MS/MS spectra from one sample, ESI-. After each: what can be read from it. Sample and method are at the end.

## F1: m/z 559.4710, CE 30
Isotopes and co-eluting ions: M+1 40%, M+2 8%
x=279.232 y=1.00 "C18H31O2-"
Call: The ion is C36H63O4-. Estimated probability 0.95. RT 116 s.

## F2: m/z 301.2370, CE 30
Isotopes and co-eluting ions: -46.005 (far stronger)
x=73.910 y=0.02; x=101.090 y=0.03; x=255.232 y=1.00 "C16H31O2- (CH2O2 lost)"
Call: The ion is C17H33O4-. Likely class: Fatty Acyls. Estimated probability 1.00. RT 141 s.

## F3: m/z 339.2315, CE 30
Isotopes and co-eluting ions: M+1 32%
x=163.111 y=0.82 "C11H15O- (C12H16O lost)"; x=281.248 y=0.04; x=339.232 y=1.00 "precursor"
Call: Ion C23H31O2-, likely [M-H]- of C23H32O2; structure open. Estimated probability 0.95. RT 156 s.
Chance of each structure for C23H32O2 [M-H]-: 2,2`-Methylenebis(6-tert-butyl-p-cresol), Cc1cc(Cc2cc(C)cc(C(C)(C)C)c2O)c(O)c(C(C)(C)C)c1, p=44% | Cc1ccc(Cc2ccc(C)c(C(C)(C)C)c2O)c(O)c1C(C)(C)C, p=6% | Cc1cc(O)c(C(C)(C)C)cc1Cc1cc(C(C)(C)C)c(O)cc1C, p=4% | other, p=46%

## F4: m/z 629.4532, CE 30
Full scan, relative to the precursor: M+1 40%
x=259.243 y=0.09; x=303.232 y=1.00 "C20H31O2-"; x=629.453 y=0.52 "precursor"
Call: The ion is C40H62NaO4-. This ion alone may not settle the call. Estimated probability 0.98. RT 108 s.

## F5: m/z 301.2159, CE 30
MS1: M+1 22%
x=83.049 y=0.01; x=93.877 y=0.01; x=203.180 y=0.08 "C15H23- (C5H6O2 lost)"; x=203.842 y=0.01; x=223.170 y=0.01 "C14H23O2- (C6H6 lost)"; x=229.196 y=0.01; x=257.226 y=0.35 "C19H29- (CO2 lost)"; x=283.204 y=0.02 "C20H27O- (H2O lost)"; x=283.285 y=0.01; x=301.216 y=1.00 "precursor"
Call: The ion is C20H29O2-. Likely class: Fatty Acyls. Estimated probability 1.00. RT 84 s.

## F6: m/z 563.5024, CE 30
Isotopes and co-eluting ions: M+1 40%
x=281.247 y=1.00 "C18H33O2-"
Call: The ion is C36H67O4-. This ion alone may not settle the call. Estimated probability 0.98. RT 153 s.

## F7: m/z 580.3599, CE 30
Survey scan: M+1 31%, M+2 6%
x=78.957 y=0.03; x=168.042 y=0.02; x=224.068 y=0.09 "C7H15NO5P-"; x=281.247 y=1.00 "C18H33O2-"; x=506.323 y=0.45 "C25H49NO7P- (C3H6O2 lost)"
Call: The ion is C28H55NO9P-. Likely class: Glycerophospholipids. Estimated probability 1.00. RT 94 s.

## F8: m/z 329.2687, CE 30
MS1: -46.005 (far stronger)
x=197.232 y=0.08; x=197.251 y=0.05; x=283.263 y=1.00 "C18H35O2- (CH2O2 lost)"
Call: The ion is C19H37O4-. Likely class: Fatty Acyls. Estimated probability 1.00. RT 193 s.

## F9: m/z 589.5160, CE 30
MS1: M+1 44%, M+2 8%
x=283.263 y=1.00 "C18H35O2-"; x=589.516 y=0.35 "precursor"
Call: The ion is C36H70NaO4-. This ion alone may not settle the call. Estimated probability 0.96. RT 191 s.

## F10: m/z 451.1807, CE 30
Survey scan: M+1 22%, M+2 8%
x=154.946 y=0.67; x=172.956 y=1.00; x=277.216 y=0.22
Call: Not annotated. RT 88 s.

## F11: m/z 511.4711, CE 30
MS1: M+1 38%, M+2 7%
x=255.232 y=1.00 "C16H31O2-"
Call: The ion is C32H63O4-. Estimated probability 0.97. RT 141 s.

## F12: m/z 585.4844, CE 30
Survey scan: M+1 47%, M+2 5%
x=281.247 y=1.00 "C18H33O2-"; x=585.484 y=0.36 "precursor"
Call: The ion is C36H66NaO4-. This ion alone may not settle the call. Estimated probability 0.97. RT 154 s.

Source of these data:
Acquired on: Thermo Q Exactive Plus Orbitrap
Method: CSH, negative mode
Run type: pooled QC
Sample metadata: material: Jejunum
Study: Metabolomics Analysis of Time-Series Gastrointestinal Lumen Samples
